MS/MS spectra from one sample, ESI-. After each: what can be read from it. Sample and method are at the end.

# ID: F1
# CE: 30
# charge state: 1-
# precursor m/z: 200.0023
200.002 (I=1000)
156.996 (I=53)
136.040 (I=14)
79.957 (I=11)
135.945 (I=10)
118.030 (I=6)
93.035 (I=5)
C7H6NO4S-; most likely C7H7NO4S as [M-H]-. No structure assigned. Confidence 0.98. Elutes at 45 s.
Possible structures for C7H7NO4S [M-H]- (probability): 2-carbamoylbenzenesulfonic acid, NC(=O)c1ccccc1S(=O)(=O)O: 12%; 3-carbamoylbenzene-1-sulfonic acid, NC(=O)c1cccc(S(=O)(=O)O)c1: 11%; 4-carbamoylbenzenesulfonic acid, NC(=O)c1ccc(S(=O)(=O)O)cc1: 4%; none of these: 73%
Peaks: 93.035 C6H5O-; 118.030 C7H4NO-; 136.040 C7H6NO2-; 156.996 C6H5O3S-; 200.002 C7H6NO4S- (precursor)

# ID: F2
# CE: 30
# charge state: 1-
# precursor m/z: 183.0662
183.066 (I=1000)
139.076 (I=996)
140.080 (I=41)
C9H11O4-; most likely C9H12O4 as [M-H]-. No structure assigned. Confidence 0.94. Elutes at 46 s.
Peaks: 139.076 C8H11O2-; 183.066 C9H11O4- (precursor)

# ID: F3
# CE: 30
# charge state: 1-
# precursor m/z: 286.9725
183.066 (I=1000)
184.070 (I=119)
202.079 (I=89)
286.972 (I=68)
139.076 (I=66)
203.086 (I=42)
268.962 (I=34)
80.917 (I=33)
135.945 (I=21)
Unassigned. Elutes at 47 s.

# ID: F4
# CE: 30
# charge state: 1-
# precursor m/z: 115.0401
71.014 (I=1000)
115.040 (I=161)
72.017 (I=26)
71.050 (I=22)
C5H7O3-; most likely C5H8O3 as [M-H]-. No structure assigned. Confidence 0.98. Elutes at 48 s.
Possible structures for C5H8O3 [M-H]- (probability): 3-ethenoxypropanoic acid, C=COCCC(=O)O: 6%; 3-hydroxycyclobutane-1-carboxylic acid, O=C(O)C1CC(O)C1: 5%; 4-methyloxetane-2-carboxylic acid, CC1CC(C(=O)O)O1: 4%; 3-hydroxy-2-methylidenebutanoic acid, C=C(C(=O)O)C(C)O: 3%; none of these: 82%
Peaks: 71.014 C3H3O2-; 115.040 C5H7O3- (precursor)

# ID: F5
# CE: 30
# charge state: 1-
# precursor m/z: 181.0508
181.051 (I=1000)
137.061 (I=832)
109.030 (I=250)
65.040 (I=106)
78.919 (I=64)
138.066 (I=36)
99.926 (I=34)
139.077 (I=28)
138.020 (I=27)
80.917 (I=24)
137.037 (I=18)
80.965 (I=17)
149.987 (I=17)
C9H9O4-; most likely C9H10O4 as [M-H]-. No structure assigned. Confidence 0.96. Elutes at 48 s.
Peaks: 65.040 C5H5-; 109.030 C6H5O2-; 137.061 C8H9O2-; 181.051 C9H9O4- (precursor)

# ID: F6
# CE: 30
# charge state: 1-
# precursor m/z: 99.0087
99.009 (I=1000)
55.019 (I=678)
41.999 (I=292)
C4H3O3-; most likely C4H4O3 as [M-H]-. No structure assigned. Confidence 0.99. Elutes at 48 s.
Possible structures for C4H4O3 [M-H]- (probability): Succinic anhydride, O=C1CCC(=O)O1: 17%; 4-oxobut-3-enoic acid, O=C=CCC(=O)O: 5%; 3-methyloxirene-2-carboxylic acid, CC1=C(C(=O)O)O1: 4%; 2H-oxete-3-carboxylic acid, O=C(O)C1=COC1: 4%; none of these: 70%
Peaks: 55.019 C3H3O-; 99.009 C4H3O3- (precursor)

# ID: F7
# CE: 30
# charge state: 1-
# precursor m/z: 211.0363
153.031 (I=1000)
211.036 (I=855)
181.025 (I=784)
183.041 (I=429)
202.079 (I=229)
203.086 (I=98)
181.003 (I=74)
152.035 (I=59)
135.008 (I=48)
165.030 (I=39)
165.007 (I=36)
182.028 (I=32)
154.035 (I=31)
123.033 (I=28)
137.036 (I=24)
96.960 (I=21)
C8H7N2O5-; most likely C8H8N2O5 as [M-H]-. No structure assigned. Confidence 0.95. Elutes at 49 s.
Peaks: 152.035 C7H6NO3-; 153.031 C6H5N2O3-; 181.025 C7H5N2O4-; 183.041 C7H7N2O4-; 211.036 C8H7N2O5- (precursor)

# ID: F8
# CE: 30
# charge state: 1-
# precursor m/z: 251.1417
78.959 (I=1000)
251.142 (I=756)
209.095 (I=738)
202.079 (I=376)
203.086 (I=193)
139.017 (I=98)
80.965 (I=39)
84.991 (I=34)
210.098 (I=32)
C11H24O4P-; most likely C11H25O4P as [M-H]-. No structure assigned. Confidence 0.96. Elutes at 49 s.
Possible structures for C11H25O4P [M-H]- (probability): octyl propan-2-yl hydrogen phosphate, CCCCCCCCOP(=O)(O)OC(C)C: 17%; CCCCC(CC)COP(=O)(O)OC(C)C (in silico): 6%; none of these: 77%
Peaks: 78.959 O3P-; 139.017 C3H8O4P-; 209.095 C8H18O4P-; 251.142 C11H24O4P- (precursor)

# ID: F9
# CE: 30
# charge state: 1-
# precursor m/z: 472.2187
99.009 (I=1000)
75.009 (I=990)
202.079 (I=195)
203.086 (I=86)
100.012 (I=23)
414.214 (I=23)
C22H34NO10- fits the precursor and fragments; [M-H]- of C22H35NO10. Structure not assigned. Elutes at 50 s.
Peaks: 75.009 C2H3O3-; 99.009 C4H3O3-

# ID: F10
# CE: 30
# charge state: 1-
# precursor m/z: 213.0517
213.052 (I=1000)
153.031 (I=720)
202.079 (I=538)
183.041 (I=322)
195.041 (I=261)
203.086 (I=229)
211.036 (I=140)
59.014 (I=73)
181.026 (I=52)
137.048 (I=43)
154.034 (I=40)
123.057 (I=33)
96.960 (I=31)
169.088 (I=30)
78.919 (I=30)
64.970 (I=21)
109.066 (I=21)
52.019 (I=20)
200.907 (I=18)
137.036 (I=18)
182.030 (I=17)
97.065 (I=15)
Composition C8H9N2O5-; not identified further. Confidence 0.93. Elutes at 53 s.
Peaks: 59.014 C2H3O2-; 123.057 C6H7N2O-; 153.031 C6H5N2O3-; 181.026 C7H5N2O4-; 183.041 C7H7N2O4-; 195.041 C8H7N2O4-; 213.052 C8H9N2O5- (precursor)

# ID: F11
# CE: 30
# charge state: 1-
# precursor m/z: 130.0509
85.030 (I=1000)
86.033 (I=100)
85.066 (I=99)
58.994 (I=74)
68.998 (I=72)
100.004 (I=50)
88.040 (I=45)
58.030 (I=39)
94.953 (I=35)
Composition C5H8NO3-; not identified further. Confidence 1.00. Elutes at 53 s.
Peaks: 68.998 C3HO2-; 85.030 C4H5O2-; 88.040 C3H6NO2-; 100.004 C3H2NO3-

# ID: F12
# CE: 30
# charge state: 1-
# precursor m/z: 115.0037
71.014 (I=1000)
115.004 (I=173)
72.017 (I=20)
Composition C4H3O4-; not identified further. Confidence 1.00. Elutes at 55 s.
Peaks: 71.014 C3H3O2-; 115.004 C4H3O4- (precursor)

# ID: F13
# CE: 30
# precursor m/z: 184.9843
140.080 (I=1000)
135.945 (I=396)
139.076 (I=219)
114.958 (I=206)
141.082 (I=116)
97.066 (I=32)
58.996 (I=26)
Unknown. Elutes at 55 s.

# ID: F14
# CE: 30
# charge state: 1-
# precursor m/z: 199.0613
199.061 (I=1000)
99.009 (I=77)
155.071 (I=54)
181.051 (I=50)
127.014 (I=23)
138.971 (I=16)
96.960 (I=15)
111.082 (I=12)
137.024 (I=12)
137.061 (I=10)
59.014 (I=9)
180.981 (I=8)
C9H11O5-; most likely C9H12O5 as [M-H]-. No structure assigned. Confidence 0.90. Elutes at 58 s.
Peaks: 59.014 C2H3O2-; 99.009 C4H3O3-; 111.082 C7H11O-; 137.024 C7H5O3-; 137.061 C8H9O2-; 155.071 C8H11O3-; 181.051 C9H9O4-; 199.061 C9H11O5- (precursor)

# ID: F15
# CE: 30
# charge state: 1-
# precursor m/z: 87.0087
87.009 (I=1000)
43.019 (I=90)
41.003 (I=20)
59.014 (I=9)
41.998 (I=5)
Composition C3H3O3-; not identified further. Confidence 1.00. Elutes at 58 s.
Peaks: 41.003 C2HO-; 43.019 C2H3O-; 59.014 C2H3O2-; 87.009 C3H3O3- (precursor)

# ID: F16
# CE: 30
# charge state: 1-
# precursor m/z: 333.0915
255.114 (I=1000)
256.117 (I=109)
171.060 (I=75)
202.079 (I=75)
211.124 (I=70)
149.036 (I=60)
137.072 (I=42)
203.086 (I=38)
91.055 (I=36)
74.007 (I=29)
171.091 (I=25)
C16H17N2O4S-; most likely C16H18N2O4S as [M-H]-. No structure assigned. Confidence 0.96. Elutes at 61 s.
Possible structures for C16H18N2O4S [M-H]- (probability): benzylpenicillenic acid, CC(C)(S)C(NC=C1N=C(Cc2ccccc2)OC1=O)C(=O)O: 35%; Penicillin G, CC1(C)SC2C(NC(=O)Cc3ccccc3)C(=O)N2C1C(=O)O: 19%; benzylpenillic acid, CC1(C)SC2C(C(=O)O)N=C(Cc3ccccc3)N2C1C(=O)O: 6%; CC1(C)SC(C2N=C(Cc3ccccc3)OC2=O)NC1C(=O)O: 4%; none of these: 36%
Peaks: 137.072 C7H9N2O-; 149.036 C7H5N2O2-; 171.060 C7H11N2OS-; 211.124 C14H15N2-; 255.114 C15H15N2O2-

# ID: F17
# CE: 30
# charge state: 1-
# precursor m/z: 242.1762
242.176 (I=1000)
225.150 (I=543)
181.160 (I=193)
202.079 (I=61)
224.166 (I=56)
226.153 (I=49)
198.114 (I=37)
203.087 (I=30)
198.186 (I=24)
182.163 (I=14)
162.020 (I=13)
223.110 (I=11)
C13H24NO3-; most likely C13H25NO3 as [M-H]-. No structure assigned. Likely class: Fatty Acyls. Confidence 0.95. Elutes at 61 s.
Possible structures for C13H25NO3 [M-H]- (probability): 13-amino-13-oxotridecanoic acid, NC(=O)CCCCCCCCCCCC(=O)O (in silico): 18%; none of these: 82%
Peaks: 181.160 C12H21O-; 198.114 C10H16NO3-; 198.186 C12H24NO-; 224.166 C13H22NO2-; 225.150 C13H21O3-; 242.176 C13H24NO3- (precursor)

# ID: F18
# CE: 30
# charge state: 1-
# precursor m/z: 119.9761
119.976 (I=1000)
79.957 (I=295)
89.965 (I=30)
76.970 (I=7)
C2H2NO3S-; most likely C2H3NO3S as [M-H]-. No structure assigned. Confidence 0.99. Elutes at 62 s.
Possible structures for C2H3NO3S [M-H]- (probability): cyanomethanesulfonic acid, N#CCS(=O)(=O)O: 31%; 1H-azirine-2-sulfonic acid, O=S(=O)(O)C1=CN1: 3%; none of these: 66%
Peaks: 89.965 CNO2S-; 119.976 C2H2NO3S- (precursor)

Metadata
MS platform: Thermo Orbitrap Exploris 120
Study design: Untargeted metabolomics of wild-type and CRISPR TIGAR-knockout HT-29 Cl.16E goblet-like colon cells grown in bicarbonate-free DMEM with dialyzed serum. The design compares knockout with wild type, three biological replicates each, to see effects on the pentose phosphate pathway.
Preparation in this study: Cells scraped in cold 80% methanol, sonicated, dried under nitrogen, reconstituted; HILIC (BEH Amide) negative-mode Orbitrap Exploris 120, m/z 70-1050, MS2 HCD; pooled QC injected every 10 runs.
Run type: pooled QC
Run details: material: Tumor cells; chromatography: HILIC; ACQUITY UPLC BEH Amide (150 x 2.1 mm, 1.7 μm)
Data set: Comparative Untargeted Metabolomics of TIGAR-Knockout and Control HT29 CL.16E Cells
